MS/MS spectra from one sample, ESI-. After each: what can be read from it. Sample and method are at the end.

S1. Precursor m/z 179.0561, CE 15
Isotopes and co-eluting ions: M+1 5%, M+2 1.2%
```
179.0562(0.426) = precursor
161.1819(0.091)
161.0447(0.724) = C6H9O5-
152.9174(0.161)
131.1426(0.046)
131.0350(1.000) = C5H7O4-
97.0280(0.327)
97.0240(0.087)
96.9621(0.198)
89.0236(0.314) = C3H5O3-
87.0437(0.070)
86.0356(0.085)
85.0290(0.691) = C4H5O2-
83.0130(0.064) = C4H3O2-
74.9980(0.079)
69.0318(0.058)
59.0141(0.234) = C2H3O2-
57.0355(0.064) = C3H5O-
```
Ion formula C6H11O6-; adduct and structure open. Estimated probability 1.00. Eluted at 0.7 min.

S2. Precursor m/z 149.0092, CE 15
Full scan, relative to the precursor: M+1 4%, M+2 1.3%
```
149.0087(0.877) = precursor
106.9799(0.194)
103.0389(0.155)
87.0090(1.000) = C3H3O3-
75.0084(0.103) = C2H3O3-
72.9942(0.271) = C2HO3-
```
Likely formula C4H6O6 ([M-H]-, ion C4H5O6-). Estimated probability 0.98. Eluted at 0.7 min.
Candidates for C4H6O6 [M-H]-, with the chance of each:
- Tartaric acid, O=C(O)C(O)C(O)C(=O)O: 0.32
- 2,3,4,4-tetrahydroxybut-3-enoic acid, O=C(O)C(O)C(O)=C(O)O: 0.06
- 3-hydroperoxy-2-hydroxy-4-oxobutanoic acid, O=CC(OO)C(O)C(=O)O: 0.06
- something else: 0.56

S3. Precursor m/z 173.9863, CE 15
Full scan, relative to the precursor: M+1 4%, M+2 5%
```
96.9985(0.058)
95.0315(0.159)
94.0298(1.000) = C5H4NO-
87.0079(0.097) = C3H3O3-
66.0339(0.090) = C4H4N-
```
Likely formula C5H5NO4S ([M-H]-, ion C5H4NO4S-). Estimated probability 0.93. Eluted at 0.9 min.

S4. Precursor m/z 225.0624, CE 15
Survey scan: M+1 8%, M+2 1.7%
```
198.0699(0.132)
197.0672(0.956) = C7H9N4O3-
165.0418(0.117) = C6H5N4O2-
155.0566(0.224) = C5H7N4O2-
154.0634(0.211) = C6H8N3O2-
152.9176(0.132)
148.0447(0.113)
148.0411(0.138)
141.0505(0.215)
140.0466(0.274) = C5H6N3O2-
128.0562(0.106)
127.0512(1.000) = C5H7N2O2-
126.0298(0.260) = C4H4N3O2-
112.0231(0.112)
98.0356(0.635) = C3H4N3O-
98.0239(0.117) = C4H4NO2-
85.0423(0.206)
72.0450(0.779) = C3H6NO-
```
Ion formula C8H9N4O4-; adduct and structure open. Likely class: Organonitrogen compounds. Estimated probability 0.99. Eluted at 1.2 min.

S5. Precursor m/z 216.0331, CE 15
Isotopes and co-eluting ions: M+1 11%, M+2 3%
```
216.0336(0.374) = precursor
175.0383(0.041)
153.9094(0.037)
139.0409(0.032)
137.0802(0.094)
136.0796(0.388)
136.0764(1.000) = C8H10NO-
124.0161(0.095)
123.1639(0.052)
123.0089(0.046)
121.0311(0.045)
107.0459(0.098)
106.0423(0.415)
96.9614(0.046) = HO4S-
```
Likely formula C8H11NO4S ([M-H]-, ion C8H10NO4S-). Likely class: Organic sulfuric acids and derivatives. Estimated probability 0.95. Eluted at 1.4 min.
Candidates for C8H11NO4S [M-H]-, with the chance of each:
- Tyramine O-sulfate, NCCc1ccc(OS(=O)(=O)O)cc1: 0.17
- m-tyramine sulfate, NCCc1cccc(OS(=O)(=O)O)c1: 0.12
- CNCc1cccc(OS(=O)(=O)O)c1 (in silico): 0.05
- something else: 0.66

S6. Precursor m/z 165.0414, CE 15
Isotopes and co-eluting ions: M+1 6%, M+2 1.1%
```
165.0410(1.000) = precursor
150.0209(0.060)
122.0355(0.043) = C5H4N3O-
109.0217(0.040)
108.0202(0.713) = C4H2N3O-
80.0255(0.053) = C3H2N3-
65.9988(0.048) = C3NO-
```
Ion formula C6H5N4O2-; adduct and structure open. Likely class: Imidazopyrimidines. Estimated probability 1.00. Eluted at 1.8 min.

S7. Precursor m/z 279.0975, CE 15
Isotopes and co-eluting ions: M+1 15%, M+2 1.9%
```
261.0854(0.041)
200.9881(0.099)
151.0218(0.072)
147.9393(0.042)
146.0654(0.044)
145.0616(1.000) = C5H9N2O3-
135.0294(0.045) = C4H7O5-
134.0224(0.040)
128.0547(0.071)
128.0354(0.387) = C5H6NO3-
127.0510(0.446) = C5H7N2O2-
110.0450(0.069)
109.0410(0.183) = C5H5N2O-
109.0374(0.066)
105.0338(0.059) = C7H5O-
84.0453(0.040)
74.0255(0.041) = C2H4NO2-
67.0307(0.041) = C3H3N2-
```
Likely formula C13H16N2O5 ([M-H]-, ion C13H15N2O5-). Likely class: Carboxylic acids and derivatives. Estimated probability 0.91. Eluted at 1.8 min.
Candidates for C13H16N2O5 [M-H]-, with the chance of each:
- NC(=O)CCC(NC(=O)Cc1ccc(O)cc1)C(=O)O (in silico): 0.12
- NC(=O)CCC(NC(=O)C(O)c1ccccc1)C(=O)O (in silico): 0.06
- something else: 0.82

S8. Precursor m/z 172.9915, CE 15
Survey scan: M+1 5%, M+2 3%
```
172.9912(0.196) = precursor
94.0375(0.082)
93.0344(1.000) = C6H5O-
```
Ion formula C6H5O4S-; adduct and structure open. Likely class: Organic sulfuric acids and derivatives. Estimated probability 1.00. Eluted at 2.3 min.

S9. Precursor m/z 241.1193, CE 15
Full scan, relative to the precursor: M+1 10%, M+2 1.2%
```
165.0555(0.052) = C9H9O3-
162.0562(0.050) = C9H8NO2-
161.0260(0.046)
146.0663(0.042)
145.0620(1.000) = C5H9N2O3-
128.0541(0.058)
128.0354(0.253) = C5H6NO3-
127.0515(0.712) = C5H7N2O2-
109.0409(0.207) = C5H5N2O-
84.0453(0.044) = C4H6NO-
```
Likely formula C11H18N2O4 ([M-H]-, ion C11H17N2O4-). Likely class: Carboxylic acids and derivatives. Estimated probability 0.97. Eluted at 2.5 min.
Candidates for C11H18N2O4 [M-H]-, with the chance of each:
- CCC=CCC(=O)NC(CCC(N)=O)C(=O)O (in silico): 0.12
- something else: 0.88

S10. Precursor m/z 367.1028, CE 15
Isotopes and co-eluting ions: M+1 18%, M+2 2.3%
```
193.0508(0.149) = C10H9O4- (*OC(=O)C=Cc1ccc(O)c(OC)c1)
192.0579(0.056)
191.0560(1.000) = C7H11O6- quinate
173.0451(0.294) = C7H9O5- (*C1CC(O)(C(=O)O)CC(O)C1O)
155.0352(0.030) = C7H7O4-
136.0529(0.030)
135.0439(0.032) = C8H7O2-
134.0375(0.254)
111.0452(0.047) = C6H7O2-
93.0345(0.144) = C6H5O-
85.0298(0.040) = C4H5O2-
```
[M-H]-, C17H20O9, COc1cc(C=CC(=O)OC2CC(O)(C(=O)O)CC(O)C2O)ccc1O, 3-O-Feruloylquinic acid [level 2] Stereochemistry is not determined. Class: Organic oxygen compounds / Organooxygen compounds. Eluted at 2.5 min.

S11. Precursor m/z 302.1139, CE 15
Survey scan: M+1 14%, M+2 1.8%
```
302.1129(0.082) = precursor
258.1210(0.086)
223.0973(0.054)
180.0197(0.043)
177.0569(0.036)
156.0471(0.059)
146.0645(0.060)
145.0617(1.000) = C5H9N2O3-
130.0660(0.053) = C9H8N-
128.0518(0.142)
128.0345(0.169) = C5H6NO3-
127.0513(0.478) = C5H7N2O2-
123.9064(0.034)
109.0411(0.152) = C5H5N2O-
84.0440(0.050)
```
Likely formula C15H17N3O4 ([M-H]-, ion C15H16N3O4-). Likely class: Carboxylic acids and derivatives. Estimated probability 0.96. Eluted at 2.5 min.
Candidates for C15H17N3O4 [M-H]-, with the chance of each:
- NC(=O)CCC(NC(=O)Cc1cc2ccccc2[nH]1)C(=O)O: 0.52
- indol-3-ylacetylglutamine, NC(=O)CCC(NC(=O)Cc1c[nH]c2ccccc12)C(=O)O: 0.14
- something else: 0.34

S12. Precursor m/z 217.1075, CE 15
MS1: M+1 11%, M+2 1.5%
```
217.1052(0.071)
158.0922(0.111)
158.0879(0.097)
157.0875(1.000) = C8H13O3-
155.1078(0.262) = C9H15O2-
113.0969(0.051) = C7H13O-
111.0821(0.041) = C7H11O-
```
Ion formula C10H17O5-; adduct and structure open. Estimated probability 1.00. Eluted at 2.8 min.

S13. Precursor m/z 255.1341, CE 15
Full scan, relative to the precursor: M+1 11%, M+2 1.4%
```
146.0653(0.043)
145.0615(1.000) = C5H9N2O3-
128.0545(0.064)
128.0354(0.162) = C5H6NO3-
127.0513(0.445) = C5H7N2O2-
109.0406(0.198) = C5H5N2O-
101.0724(0.045) = C4H9N2O-
84.0447(0.051) = C4H6NO-
```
Likely formula C12H20N2O4 ([M-H]-, ion C12H19N2O4-). Likely class: Carboxylic acids and derivatives. Estimated probability 0.98. Eluted at 3.1 min.
Candidates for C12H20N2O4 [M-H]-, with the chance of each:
- 5-amino-2-(hept-3-enoylamino)-5-oxopentanoic acid, CCCC=CCC(=O)NC(CCC(N)=O)C(=O)O (in silico): 0.14
- N(2)-[(2E)-3-methylhex-2-enoyl]-glutamine, CCCC(C)=CC(=O)NC(CCC(N)=O)C(=O)O: 0.11
- something else: 0.75

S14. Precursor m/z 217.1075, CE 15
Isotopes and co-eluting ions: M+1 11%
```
217.1076(0.245) = precursor
199.0977(0.049) = C10H15O4-
172.1061(0.128)
171.1023(1.000) = C9H15O3-
156.1106(0.045)
155.1077(0.312) = C9H15O2-
137.0999(0.042)
129.0941(0.042)
127.1133(0.065) = C8H15O-
```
Ion formula C10H17O5-; adduct and structure open. Estimated probability 1.00. Eluted at 3.2 min.

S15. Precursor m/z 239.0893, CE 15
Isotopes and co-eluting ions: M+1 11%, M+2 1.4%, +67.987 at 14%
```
239.0909(0.200) = precursor
194.0874(0.073)
193.0843(1.000) = C9H14NaO3-
191.0673(0.138)
171.1024(0.185) = C9H15O3-
163.0735(0.035)
149.0972(0.043)
147.0773(0.055)
125.0976(0.126) = C8H13O-
123.0804(0.052)
```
Ion formula C10H16NaO5-; adduct and structure open. This ion alone may not settle the call. Estimated probability 0.97. Eluted at 3.2 min.

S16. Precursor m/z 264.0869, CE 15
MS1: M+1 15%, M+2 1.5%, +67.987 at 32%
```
221.1020(0.258)
220.0975(0.643) = C12H14NO3-
206.0647(0.233)
204.0656(0.611) = C11H10NO3-
191.0715(0.360) = C11H11O3-
190.0496(0.279) = C10H8NO3-
189.0419(0.854)
188.0709(0.233) = C11H10NO2-
176.0486(0.233)
163.0649(0.270)
162.0539(0.461)
161.0467(0.415) = C6H9O5-
161.0239(0.894) = C9H5O3-
148.0461(0.271)
147.0456(1.000) = C9H7O2-
134.0377(0.812)
127.0517(0.385)
110.9712(0.338)
```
Best ion formula, uncertain: C13H14NO5-. Estimated probability 0.71. Eluted at 3.3 min.

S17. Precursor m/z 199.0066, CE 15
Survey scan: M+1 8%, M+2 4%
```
120.0552(0.099)
119.0505(1.000) = C8H7O-
117.0360(0.041) = C8H5O-
93.0346(0.038)
```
Best ion formula, uncertain: C8H7O4S-. Estimated probability 0.80. Eluted at 3.9 min.

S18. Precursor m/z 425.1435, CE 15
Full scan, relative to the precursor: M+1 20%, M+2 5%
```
425.1427(1.000) = precursor
407.1310(0.080)
363.1508(0.080)
318.1778(0.077)
249.1118(0.327) = C14H17O4-
248.1059(0.130)
206.1273(0.106)
205.1234(0.787) = C13H17O2-
204.1168(0.491)
190.0980(0.077)
175.0231(0.156)
136.0559(0.108)
135.0443(0.399) = C8H7O2-
113.0246(0.309) = C5H5O3-
99.0086(0.097) = C4H3O3-
95.0158(0.116)
85.0291(0.173) = C4H5O2-
75.0098(0.128) = C2H3O3-
```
Likely formula C20H26O10 ([M-H]-, ion C20H25O10-). Likely class: Organooxygen compounds. Estimated probability 0.91. Eluted at 4.0 min.
Candidates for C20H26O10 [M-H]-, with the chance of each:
- delta-CEHC glucuronide, Cc1cc(OC2OC(C(=O)O)C(O)C(O)C2O)cc2c1OC(C)(CCC(=O)O)CC2: 0.43
- CC(=CCC(=O)O)CCc1cc(O)c(C)cc1OC1OC(C(=O)O)C(O)C(O)C1O (in silico): 0.04
- something else: 0.53

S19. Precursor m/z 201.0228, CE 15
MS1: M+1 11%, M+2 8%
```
201.0236(0.168) = precursor
177.0554(0.056)
157.1227(0.056)
139.1105(0.075)
136.0518(0.060)
132.9932(0.052)
121.0656(1.000) = C8H9O-
106.0400(0.066)
73.0292(0.079) = C3H5O2-
```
Likely formula C8H10O4S ([M-H]-, ion C8H9O4S-). Likely class: Organic sulfuric acids and derivatives. Estimated probability 0.96. Eluted at 4.7 min.
Candidates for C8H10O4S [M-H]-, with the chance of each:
- 3-ethylphenyl sulfate, CCc1cccc(OS(=O)(=O)O)c1: 0.15
- 4-ethylphenyl hydrogen sulfate, CCc1ccc(OS(=O)(=O)O)cc1: 0.13
- something else: 0.72

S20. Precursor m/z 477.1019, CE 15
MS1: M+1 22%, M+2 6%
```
477.1016(0.294) = precursor
415.1010(0.050) = C21H19O9-
302.0753(0.207)
301.0707(1.000) = C16H13O6-
286.0483(0.080)
257.0808(0.113) = C15H13O4-
242.0582(0.135)
241.0515(0.068) = C14H9O4-
227.0344(0.042) = C13H7O4-
215.0343(0.056) = C12H7O4-
214.0645(0.048)
200.0456(0.062)
199.0394(0.118) = C12H7O3-
164.0112(0.126)
151.0041(0.081)
134.0375(0.058)
113.0246(0.063) = C5H5O3-
85.0294(0.052) = C4H5O2-
```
Likely formula C22H22O12 ([M-H]-, ion C22H21O12-). Likely class: Flavonoids. Estimated probability 0.92. Eluted at 5.2 min.
Candidates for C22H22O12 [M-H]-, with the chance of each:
- Hesperetin 7-O-glucuronide, COc1ccc(C2CC(=O)c3c(O)cc(OC4OC(C(=O)O)C(O)C(O)C4O)cc3O2)cc1O: 0.10
- something else: 0.90

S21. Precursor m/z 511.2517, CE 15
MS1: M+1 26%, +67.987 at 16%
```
511.2522(0.091) = precursor
336.2242(0.237)
335.2212(1.000) = C20H31O4-
113.0245(0.053) = C5H5O3-
85.0292(0.040) = C4H5O2-
```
Likely formula C26H40O10 ([M-H]-, ion C26H39O10-). Estimated probability 0.98. Eluted at 6.4 min.

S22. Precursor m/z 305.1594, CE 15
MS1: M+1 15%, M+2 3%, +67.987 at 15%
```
305.1590(1.000) = precursor
293.0791(0.027)
287.1495(0.113) = C14H23O6-
287.1264(0.029)
247.0810(0.030) = C10H15O7-
246.1402(0.036)
245.1382(0.056) = C12H21O5-
210.0634(0.043)
181.0508(0.038)
175.0263(0.049) = C6H7O6-
171.1382(0.028) = C10H19O2-
139.0005(0.036)
127.1116(0.205) = C8H15O-
121.0283(0.076) = C7H5O2-
114.0282(0.029)
113.0235(0.282) = C5H5O3-
85.0289(0.332) = C4H5O2-
71.0135(0.027) = C3H3O2-
```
Best ion formula, uncertain: C14H25O7-. Estimated probability 0.57. Eluted at 6.7 min.

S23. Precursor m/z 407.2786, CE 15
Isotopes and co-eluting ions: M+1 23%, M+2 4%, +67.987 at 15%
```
407.2784(1.000) = precursor
371.2564(0.011) = C24H35O3-
354.2513(0.005)
353.2490(0.015) = C24H33O2-
346.2823(0.008)
345.2788(0.037) = C23H37O2-
344.2660(0.016)
343.2630(0.055) = C23H35O2-
342.2540(0.006)
341.2465(0.015) = C23H33O2-
334.2098(0.008)
333.2057(0.038) = C20H29O4-
327.2688(0.020) = C23H35O-
326.2599(0.008)
325.2520(0.043) = C23H33O-
309.2201(0.008) = C22H29O-
305.2103(0.008) = C19H29O3-
271.2049(0.008) = C19H27O-
```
Ion formula C24H39O5-; adduct and structure open. Likely class: Steroids and steroid derivatives. Estimated probability 0.98. Eluted at 6.8 min.

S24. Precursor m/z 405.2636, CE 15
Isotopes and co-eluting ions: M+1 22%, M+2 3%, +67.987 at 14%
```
405.2637(1.000) = precursor
387.2523(0.019) = C24H35O4-
369.2445(0.011) = C24H33O3-
362.2767(0.012)
361.2744(0.041) = C23H37O3-
359.2590(0.009) = C23H35O3-
344.2714(0.008)
343.2635(0.046) = C23H35O2-
341.2474(0.017) = C23H33O2-
290.2213(0.015)
289.2169(0.051) = C19H29O2-
287.2007(0.018) = C19H27O2-
271.2086(0.008) = C19H27O-
251.2018(0.008) = C16H27O2-
235.1697(0.007) = C15H23O2-
231.1723(0.015)
219.1393(0.011) = C14H19O2-
123.0813(0.014) = C8H11O-
```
Ion formula C24H37O5-; adduct and structure open. Likely class: Steroids and steroid derivatives. Estimated probability 1.00. Eluted at 7.2 min.

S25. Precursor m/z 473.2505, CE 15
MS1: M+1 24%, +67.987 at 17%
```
473.2503(0.598) = precursor
427.2449(0.091) = C24H36NaO5-
407.2746(0.060)
406.2687(0.229)
406.2587(0.071)
405.2641(1.000)
387.2531(0.049) = C22H36NaO4-
361.2739(0.050)
```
Ion formula C25H38NaO7-; adduct and structure open. Likely class: Steroids and steroid derivatives. This ion alone may not settle the call. Estimated probability 0.97. Eluted at 7.2 min.

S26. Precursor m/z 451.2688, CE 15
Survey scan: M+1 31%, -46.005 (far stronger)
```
409.2842(0.053)
408.2784(0.091)
407.2794(0.638) = C24H39O5-
407.2410(0.035)
406.2722(0.073)
406.2610(0.281)
405.4455(0.046)
405.2633(1.000) = C24H37O5-
397.9073(0.041)
337.0872(0.041)
321.8591(0.053)
319.1797(0.038)
275.1596(0.046)
213.0597(0.044)
138.9106(0.033)
115.0017(0.034)
95.0139(0.062) = C5H3O2-
88.0382(0.046)
```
Ion formula C25H39O7-; adduct and structure open. Estimated probability 0.98. Eluted at 7.2 min.

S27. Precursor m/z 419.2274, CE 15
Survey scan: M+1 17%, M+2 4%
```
419.2271(1.000) = precursor
402.2208(0.007)
401.2156(0.018) = C20H33O8-
357.2275(0.007)
244.1995(0.045)
243.1964(0.215) = C14H27O3-
241.1807(0.007)
226.1894(0.014)
225.1853(0.061) = C14H25O2-
197.1906(0.029) = C13H25O-
175.0244(0.008)
141.1278(0.012) = C9H17O-
113.0244(0.056) = C5H5O3-
87.0091(0.008)
85.0297(0.029) = C4H5O2-
75.0087(0.010) = C2H3O3-
```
Likely formula C20H36O9 ([M-H]-, ion C20H35O9-). Likely class: Fatty Acyls. Estimated probability 0.99. Eluted at 7.3 min.

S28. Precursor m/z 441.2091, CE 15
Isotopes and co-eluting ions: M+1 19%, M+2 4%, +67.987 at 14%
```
441.2093(1.000) = precursor
419.1633(0.015)
381.1875(0.044) = C18H30NaO7-
333.2043(0.026) = C18H30NaO4-
323.1792(0.040)
307.1895(0.064)
305.2110(0.013)
265.1777(0.082) = C14H26NaO3-
264.1665(0.084)
263.1631(0.326) = C14H24NaO3-
261.1456(0.026) = C14H22NaO3-
243.1948(0.023) = C14H27O3-
221.1533(0.012)
197.1871(0.015)
195.1749(0.021)
113.0281(0.013)
99.0105(0.016)
85.0298(0.016) = C4H5O2-
```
Likely formula C20H36O9 ([M+Na-2H]-, ion C20H34NaO9-). Likely class: Fatty Acyls. This ion alone may not settle the call. Estimated probability 0.92. Eluted at 7.3 min.

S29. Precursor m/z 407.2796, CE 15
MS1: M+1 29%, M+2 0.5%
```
407.2797(1.000) = precursor
389.2704(0.006) = C24H37O4-
371.2567(0.005) = C24H35O3-
353.2488(0.011) = C24H33O2-
346.2826(0.009)
345.2794(0.036) = C23H37O2-
344.2674(0.016)
343.2632(0.064) = C23H35O2-
341.2469(0.009) = C23H33O2-
327.2687(0.010) = C23H35O-
326.2557(0.006)
325.2540(0.021) = C23H33O-
323.2376(0.005)
290.2204(0.011)
289.2173(0.042) = C19H29O2-
287.2019(0.006)
251.2007(0.011) = C16H27O2-
233.1902(0.007)
```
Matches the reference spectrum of cholic acid. Formula C24H40O5, ion [M-H]-, structure CC(CCC(=O)O)C1CCC2C3C(O)CC4CC(O)CCC4(C)C3CC(O)C12C. A positional isomer or stereoisomer could give the same spectrum. Class: Lipids and lipid-like molecules / Steroids and steroid derivatives. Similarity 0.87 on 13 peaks. Eluted at 7.5 min.

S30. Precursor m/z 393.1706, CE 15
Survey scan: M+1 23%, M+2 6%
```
377.1482(0.034)
328.1832(0.077)
327.1770(0.070)
326.1851(0.281)
325.1840(1.000)
313.1398(0.037)
257.1544(0.064)
253.0900(0.035)
239.0753(0.043) = C12H15O3S-
220.0938(0.040)
192.1976(0.032)
190.8539(0.041)
183.0120(0.382) = C8H7O3S-
145.0123(0.041)
119.0501(0.083) = C8H7O-
118.0601(0.041)
109.0417(0.043)
101.9516(0.048)
```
Likely formula C18H30O3S ([M-H+HCOONa]-, ion C19H30NaO5S-). Likely class: Benzene and substituted derivatives. This ion alone may not settle the call. Estimated probability 0.93. Eluted at 7.8 min.

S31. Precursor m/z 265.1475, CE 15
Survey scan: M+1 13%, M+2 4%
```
265.1483(1.000) = precursor
205.9373(0.029)
200.0443(0.015)
179.0385(0.018) = C6H11O4S-
150.1072(0.017)
99.9263(0.019)
98.9651(0.031)
98.9569(0.031)
97.0648(0.017) = C6H9O-
96.9602(0.409) = HO4S-
95.9586(0.019)
91.9592(0.024)
79.9557(0.018)
72.0926(0.014)
66.9541(0.013)
```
Likely formula C12H26O4S ([M-H]-, ion C12H25O4S-). Likely class: Organic sulfuric acids and derivatives. Estimated probability 0.91. Eluted at 10.3 min.
Candidates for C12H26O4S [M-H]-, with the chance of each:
- Dodecyl sulfate, CCCCCCCCCCCCOS(=O)(=O)O: 0.14
- 2-butyloctyl hydrogen sulfate, CCCCCCC(CCCC)COS(=O)(=O)O: 0.08
- 10-methylundecyl hydrogen sulfate, CC(C)CCCCCCCCCOS(=O)(=O)O: 0.07
- something else: 0.71

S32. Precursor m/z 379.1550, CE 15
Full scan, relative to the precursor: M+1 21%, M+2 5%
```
351.1948(0.030)
341.9849(0.040)
313.1649(0.040)
312.1698(0.219)
312.1456(0.047)
311.1675(1.000)
310.1721(0.039)
185.0135(0.037)
185.0053(0.041)
183.0121(0.642) = C8H7O3S-
119.0503(0.052) = C8H7O-
```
Likely formula C17H28O3S ([M-H+HCOONa]-, ion C18H28NaO5S-). Likely class: Benzene and substituted derivatives. This ion alone may not settle the call. Estimated probability 0.93. Eluted at 12.9 min.

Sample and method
Mass spectrometer: Waters SYNAPT G2-S
